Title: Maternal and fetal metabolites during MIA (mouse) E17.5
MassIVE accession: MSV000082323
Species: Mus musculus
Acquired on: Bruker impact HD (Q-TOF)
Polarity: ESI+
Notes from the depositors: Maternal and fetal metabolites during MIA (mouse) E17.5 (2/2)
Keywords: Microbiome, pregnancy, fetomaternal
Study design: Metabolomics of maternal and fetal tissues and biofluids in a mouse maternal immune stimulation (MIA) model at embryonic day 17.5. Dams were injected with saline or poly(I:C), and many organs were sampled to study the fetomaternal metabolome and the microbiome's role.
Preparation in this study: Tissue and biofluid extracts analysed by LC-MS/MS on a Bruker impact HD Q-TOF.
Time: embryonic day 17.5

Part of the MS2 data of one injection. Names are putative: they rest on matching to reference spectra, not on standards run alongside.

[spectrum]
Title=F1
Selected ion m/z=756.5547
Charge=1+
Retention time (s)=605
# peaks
184.0723|100% "C5H15NO4P+"
185.0762|5%
389.3037|5% "C25H41O3+"
753.5642|4%
756.5503|29% "precursor"
Assignment: PC 34:3, C42H78NO8P, [M+H]+; phosphatidylcholine by its class-specific fragments.

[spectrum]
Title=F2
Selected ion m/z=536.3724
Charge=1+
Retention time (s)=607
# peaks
109.1028|8%
159.0586|9%
192.8913|8%
371.2670|34% "C21H40O3P+ (loss of C6H15NO4)"
380.7635|12%
395.3526|46%
411.0204|16%
412.0247|10%
518.3600|22% "C27H53NO6P+ (loss of H2O)"
536.3701|100% "precursor"
Assignment: Lipid: LPE 22:1 (C27H54NO7P, [M+H]+).

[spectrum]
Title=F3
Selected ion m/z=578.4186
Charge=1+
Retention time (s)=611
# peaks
104.1059|23% "C5H14NO+"
124.9988|10% "C2H6O4P+"
184.0728|100% "C5H15NO4P+"
395.3500|7% "C25H47O3+ (loss of C5H14NO4P)"
560.4016|5% "C30H59NO6P+ (loss of H2O)"
578.4189|96% "precursor"
Assignment: Lipid: LPC 22:1 (C30H60NO7P, [M+H]+).

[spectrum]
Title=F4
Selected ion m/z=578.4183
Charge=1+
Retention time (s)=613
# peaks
104.1059|20% "C5H14NO+"
155.1416|4% "C10H19O+"
184.0724|57% "C5H15NO4P+"
185.0767|6%
269.9461|4%
395.3618|10%
396.3601|5% "C28H46N+ (loss of C2H15O7P)"
499.7357|4%
560.3938|4%
578.4158|100% "precursor"
Assignment: Lipid: LPC 22:1 (C30H60NO7P, [M+H]+).

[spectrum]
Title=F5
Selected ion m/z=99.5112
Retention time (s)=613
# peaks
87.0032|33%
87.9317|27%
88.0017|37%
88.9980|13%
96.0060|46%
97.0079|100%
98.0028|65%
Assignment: Unknown.

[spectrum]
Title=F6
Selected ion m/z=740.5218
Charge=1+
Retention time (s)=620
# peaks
313.2728|31% "C19H37O3+"
379.2821|63% "C23H39O4+"
380.2813|65%
381.2863|28%
385.2586|55%
385.7570|24%
599.5042|88%
600.5017|31%
603.5361|100%
740.5243|65% "precursor"
Assignment: Formula only (level 4): ion C41H75NO8P+; adduct uncertain.

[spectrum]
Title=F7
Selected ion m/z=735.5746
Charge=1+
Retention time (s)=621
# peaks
184.0719|5%
376.2746|10% "C27H36O+•"
376.7751|4%
379.2808|100%
380.2850|21%
554.4207|8%
554.9210|7%
Assignment: Ion formula C42H80NaO8+; adduct and structure open.

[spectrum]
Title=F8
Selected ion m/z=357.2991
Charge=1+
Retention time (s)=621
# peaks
95.0839|12%
97.1002|12% "C7H13+"
149.1315|13% "C11H17+"
247.2391|30% "C18H31+ (loss of C3H10O4)"
265.2507|100% "C18H33O+ (loss of C3H8O3)"
266.2543|22%
283.2635|16%
339.2885|65% "C21H39O3+ (loss of H2O)"
340.2914|13%
357.3002|28% "precursor"
Assignment: Level 3: C21H40O4 | [M+H]+ | MG 18:1 or isomer.

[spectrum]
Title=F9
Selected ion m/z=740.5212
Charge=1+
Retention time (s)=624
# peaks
184.0739|10% "C12H10NO+"
203.1762|7%
313.2720|29% "C19H37O3+"
330.2746|6%
361.1644|8%
599.5033|100% "C39H67O4+ (loss of C2H8NO4P)"
600.5078|42%
603.5355|79%
604.5354|14% "C39H72O4+•"
740.5208|61% "precursor"
Assignment: Ion formula C41H75NO8P+; adduct and structure open. Likely class: Glycerophospholipids.

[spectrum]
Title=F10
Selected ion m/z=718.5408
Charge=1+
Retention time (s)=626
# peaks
184.0720|100% "C5H15NO4P+"
185.0757|6%
577.5234|28%
578.5194|8%
715.4631|4%
716.4846|5%
Assignment: Precursor ion composition C39H77NO8P+; no structure assigned.

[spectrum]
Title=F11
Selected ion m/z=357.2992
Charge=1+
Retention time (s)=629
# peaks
121.0989|11%
135.1160|13% "C10H15+"
149.1307|13% "C11H17+"
247.2412|34% "C18H31+ (loss of C3H10O4)"
265.2519|100% "C18H33O+ (loss of C3H8O3)"
266.2553|23%
283.2612|11% "C18H35O2+ (loss of C3H6O2)"
339.2892|67% "C21H39O3+ (loss of H2O)"
340.2911|17%
357.2978|27% "precursor"
Assignment: [M+H]+ of MG 18:1, C21H40O4; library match, given at the level the spectrum supports.

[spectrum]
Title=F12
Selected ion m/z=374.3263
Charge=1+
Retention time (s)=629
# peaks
247.2415|44% "C18H31+ (loss of C3H13NO4)"
265.2507|100% "C18H33O+ (loss of C3H11NO3)"
266.2535|20%
283.2593|16%
321.2093|30%
339.2188|66%
339.2892|62% "C21H39O3+ (loss of H2O + NH3)"
340.2903|25%
357.2968|50% "C21H41O4+ (loss of NH3)"
358.3005|19%
Assignment: [M+NH4]+ of MG 18:1, C21H40O4.

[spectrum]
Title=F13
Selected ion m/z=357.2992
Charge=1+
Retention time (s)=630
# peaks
81.0699|17% "C6H9+"
83.0843|11% "C6H11+"
109.1001|12% "C8H13+"
121.1005|18% "C9H13+"
149.1320|16% "C11H17+"
247.2392|50% "C18H31+ (loss of C3H10O4)"
265.2518|100% "C18H33O+ (loss of C3H8O3)"
266.2549|22%
339.2874|54% "C21H39O3+ (loss of H2O)"
357.3004|18% "precursor"
Assignment: [M+H]+ of MG 18:1, C21H40O4; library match, given at the level the spectrum supports. Double-bond position and branching are not determined. Possibly an in-source product of F12.

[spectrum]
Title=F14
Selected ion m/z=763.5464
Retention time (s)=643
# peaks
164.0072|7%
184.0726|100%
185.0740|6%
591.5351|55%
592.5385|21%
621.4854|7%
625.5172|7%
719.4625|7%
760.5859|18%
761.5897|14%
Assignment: No annotation.

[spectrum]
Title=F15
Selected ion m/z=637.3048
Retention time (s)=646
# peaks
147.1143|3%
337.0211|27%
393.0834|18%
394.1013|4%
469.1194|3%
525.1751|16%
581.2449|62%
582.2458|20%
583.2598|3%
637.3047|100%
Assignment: No confident match or formula.

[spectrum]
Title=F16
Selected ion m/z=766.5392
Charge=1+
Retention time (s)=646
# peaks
164.0073|7%
184.0719|45% "C5H15NO4P+"
591.5362|100% "C41H69NO+•"
592.5355|46%
593.5424|12%
625.5189|28% "C41H69O4+ (loss of C2H8NO4P)"
626.5240|13%
627.5295|14% "C41H71O4+ (loss of C2H6NO4P)"
763.5060|9%
766.5422|31% "precursor"
Assignment: Ion formula C43H77NO8P+; adduct and structure open. Likely class: Glycerophospholipids.

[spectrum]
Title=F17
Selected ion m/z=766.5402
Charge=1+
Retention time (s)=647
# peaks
184.0717|71% "C5H15NO4P+"
339.2891|19% "C21H39O3+"
341.2995|12%
591.5341|100%
592.5390|79%
625.5204|75%
626.5217|25%
627.5305|25% "C41H71O4+ (loss of C2H6NO4P)"
763.5251|13%
766.5424|49% "precursor"
Assignment: Ion formula C43H77NO8P+; adduct and structure open.

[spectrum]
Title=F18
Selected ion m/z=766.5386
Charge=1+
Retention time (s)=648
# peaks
184.0729|45% "C5H15NO4P+"
339.2873|16% "C21H39O3+"
591.5334|100%
592.5386|55%
593.5389|11%
625.5180|70% "C41H69O4+ (loss of C2H8NO4P)"
626.5256|26% "C37H73NO4P+ (loss of C6H4O4)"
627.5292|19% "C41H71O4+ (loss of C2H6NO4P)"
763.5063|13%
766.5364|70% "precursor"
Assignment: Ion formula C43H77NO8P+; adduct and structure open.

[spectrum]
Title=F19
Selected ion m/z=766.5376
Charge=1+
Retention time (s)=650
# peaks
184.0718|36% "C5H15NO4P+"
339.2904|17% "C24H37N+•"
591.5337|100%
592.5366|44%
625.5198|69%
626.5234|38% "C37H73NO4P+ (loss of C6H4O4)"
627.5243|11%
762.4991|11%
763.5090|13%
766.5386|75% "precursor"
Assignment: Ion formula C43H77NO8P+; adduct and structure open.

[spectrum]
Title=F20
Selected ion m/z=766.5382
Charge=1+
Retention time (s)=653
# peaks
146.9800|22%
184.0721|39% "C5H15NO4P+"
339.2863|14% "C21H39O3+"
591.5330|40% "C38H71O4+ (loss of C5H6NO4P)"
592.5322|12%
625.5187|91% "C41H69O4+ (loss of C2H8NO4P)"
626.5223|39%
627.5305|13% "C41H71O4+ (loss of C2H6NO4P)"
709.4786|12%
766.5360|100% "precursor"
Assignment: Ion formula C43H77NO8P+; adduct and structure open.

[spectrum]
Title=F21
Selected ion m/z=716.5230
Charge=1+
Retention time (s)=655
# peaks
81.0697|4% "C6H9+"
184.0721|99% "C5H15NO4P+"
185.0751|7%
265.2495|5% "C18H33O+"
339.2860|5% "C21H39O3+"
575.5031|100% "C37H67O4+ (loss of C2H8NO4P)"
576.5089|38%
577.5168|18% "C37H69O4+ (loss of C2H6NO4P)"
578.5132|7%
716.5255|43% "precursor"
Assignment: Ion formula C39H75NO8P+; adduct and structure open. Likely class: Glycerophospholipids.

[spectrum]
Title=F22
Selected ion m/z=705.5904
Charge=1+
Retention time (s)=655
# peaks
124.9990|4% "C2H6O4P+"
184.0721|100% "C5H15NO4P+"
185.0757|5%
703.5737|15%
705.5915|18% "precursor"
Assignment: Ion C39H82N2O6P+, likely [M+H]+ of C39H81N2O6P; structure open.

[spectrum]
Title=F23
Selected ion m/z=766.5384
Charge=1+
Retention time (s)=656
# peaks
184.0706|19%
265.2497|4% "C18H33O+"
339.2891|16% "C21H39O3+"
591.5317|45% "C38H71O4+ (loss of C5H6NO4P)"
592.5371|25%
625.5186|100% "C41H69O4+ (loss of C2H8NO4P)"
626.5239|54% "C37H73NO4P+ (loss of C6H4O4)"
627.5275|13%
628.5292|5%
766.5379|84% "precursor"
Assignment: Ion formula C43H77NO8P+; adduct and structure open.

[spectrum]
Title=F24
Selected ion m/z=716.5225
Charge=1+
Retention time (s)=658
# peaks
135.1155|5% "C10H15+"
184.0725|52% "C5H15NO4P+"
185.0753|6%
308.2966|5%
575.5005|100% "C37H67O4+ (loss of C2H8NO4P)"
576.5045|29%
577.5165|16% "C37H69O4+ (loss of C2H6NO4P)"
578.5229|8%
713.5233|5%
716.5241|43% "precursor"
Assignment: Ion formula C39H75NO8P+; adduct and structure open.

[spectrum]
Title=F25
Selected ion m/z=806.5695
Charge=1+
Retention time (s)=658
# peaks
184.0723|100% "C5H15NO4P+"
185.0773|6%
804.5456|8%
806.5688|28% "precursor"
Assignment: Ion C46H81NO8P+, likely [M+H]+ of C46H80NO8P; structure open.

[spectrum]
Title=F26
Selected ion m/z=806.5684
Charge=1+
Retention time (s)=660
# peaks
146.9805|28%
184.0721|100% "C5H15NO4P+"
621.4861|12% "C41H65O4+ (loss of C5H16NO4P)"
622.4869|7%
745.4797|11%
746.4798|7%
747.4937|8% "C43H72O8P+ (loss of C3H9N)"
749.5113|8%
804.5510|44%
806.5668|53% "precursor"
Assignment: Ion C46H81NO8P+, likely [M+H]+ of C46H80NO8P; structure open. Likely class: Glycerophospholipids.

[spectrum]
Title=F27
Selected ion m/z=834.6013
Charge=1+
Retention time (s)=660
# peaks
146.9811|12%
184.0722|100% "C5H15NO4P+"
185.0760|5%
649.5175|12%
650.5237|4%
773.5116|9%
774.5132|5%
830.5516|5%
832.5815|48%
834.6013|38% "precursor"
Assignment: [M+H]+ of PC 40:6, C48H84NO8P.

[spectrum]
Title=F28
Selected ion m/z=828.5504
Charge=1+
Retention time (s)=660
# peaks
86.0953|8% "C5H12N+"
146.9794|19%
184.0725|28%
623.4995|5%
645.4838|21%
646.4877|10%
649.5176|7% "C43H69O4+ (loss of C3H11NNaO4P)"
769.4712|17% "C43H71NaO8P+ (loss of C3H9N)"
770.4866|9%
828.5512|100% "precursor"
Assignment: Ion formula C46H80NNaO8P+; adduct and structure open.

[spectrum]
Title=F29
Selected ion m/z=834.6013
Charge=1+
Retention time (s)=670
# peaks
184.0721|100% "C5H15NO4P+"
185.0761|6%
649.5146|4%
832.5828|20%
834.5967|27% "precursor"
Assignment: [M+H]+ of PC 40:6, C48H84NO8P.

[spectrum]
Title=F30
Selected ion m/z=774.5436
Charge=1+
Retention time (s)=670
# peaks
184.0718|100% "C5H15NO4P+"
185.0731|11%
385.2712|57%
386.2698|16%
390.2740|13% "C20H41NO4P+"
603.5251|13%
633.5201|15% "C43H69O3+ (loss of C2H8NO4P)"
771.5332|15%
772.5873|35%
774.5424|69% "precursor"
Assignment: Ion formula C45H77NO7P+; adduct and structure open.

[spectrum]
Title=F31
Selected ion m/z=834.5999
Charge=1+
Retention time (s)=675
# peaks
184.0725|100% "C5H15NO4P+"
185.0748|5%
832.5858|33%
834.5989|17% "precursor"
Assignment: [M+H]+ of PC 40:6, C48H84NO8P (rule-based lipid annotation).

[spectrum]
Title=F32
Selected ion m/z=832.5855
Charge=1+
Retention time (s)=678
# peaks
124.9987|5% "C2H6O4P+"
146.9802|5%
184.0725|100% "C5H15NO4P+"
185.0765|4%
645.4859|4%
828.5486|13%
829.5543|19%
830.5661|4%
832.5868|35% "precursor"
Assignment: Ion C48H83NO8P+, likely [M+H]+ of C48H82NO8P; structure open. Likely class: Glycerophospholipids.

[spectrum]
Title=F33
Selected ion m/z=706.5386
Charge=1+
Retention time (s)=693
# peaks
124.9988|5% "C2H6O4P+"
184.0720|100% "C5H15NO4P+"
185.0748|5%
706.5383|33% "precursor"
Assignment: phosphatidylcholine; PC 30:0; C38H76NO8P; [M+H]+.

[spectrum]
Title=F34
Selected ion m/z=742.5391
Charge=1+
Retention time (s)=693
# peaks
184.0725|55% "C5H15NO4P+"
185.0768|7%
265.2494|8% "C18H33O+"
308.2923|5% "C20H38NO+"
599.5033|5% "C39H67O4+ (loss of C2H10NO4P)"
601.5175|100% "C39H69O4+ (loss of C2H8NO4P)"
602.5211|37%
603.5363|24%
604.5433|13%
742.5377|64% "precursor"
Assignment: Ion formula C41H77NO8P+; adduct and structure open.

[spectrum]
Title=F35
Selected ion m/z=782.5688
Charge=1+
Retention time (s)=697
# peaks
124.9989|6%
146.9804|12% "C2H5NaO4P+"
184.0724|100%
185.0757|6%
577.5237|5%
599.4976|10%
723.4933|10% "C39H73NaO8P+ (loss of C3H9N)"
724.4954|5%
782.5685|74% "precursor"
Assignment: Tentative: PC 34:1 (C42H82NO8P, [M+Na]+).

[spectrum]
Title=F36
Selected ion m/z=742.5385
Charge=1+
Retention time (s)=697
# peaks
184.0733|29% "C5H15NO4P+"
263.2365|4% "C18H31O+"
306.2796|6%
601.5195|100%
602.5227|36%
603.5293|17% "C39H71O4+ (loss of C2H6NO4P)"
742.5391|55% "precursor"
Assignment: The ion is best explained as C41H77NO8P+.

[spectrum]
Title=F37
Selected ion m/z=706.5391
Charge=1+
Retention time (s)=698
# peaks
124.9989|4% "C2H6O4P+"
184.0722|100% "C5H15NO4P+"
185.0752|5%
706.5376|34% "precursor"
Assignment: Ion C38H77NO8P+, likely [M+H]+ of C38H76NO8P; structure open. Likely class: Glycerophospholipids.

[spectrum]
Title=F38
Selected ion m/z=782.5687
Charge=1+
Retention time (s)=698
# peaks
86.0955|5%
146.9813|21% "C2H5NaO4P+"
184.0720|100%
185.0757|6%
577.5214|8%
599.5029|17% "C39H67O4+ (loss of C3H15NNaO4P)"
600.5038|7%
723.4936|24% "C39H73NaO8P+ (loss of C3H9N)"
724.4967|11%
782.5683|94% "precursor"
Assignment: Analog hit: PC 36:1 | [M+Na]+ | delta -28.0313 | -C2H4. 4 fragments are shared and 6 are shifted. So [M+Na]+ of C42H82NO8P. Probably C2H4 fewer (chain two carbons shorter); the site is not known. Treat the relationship as a lead only.
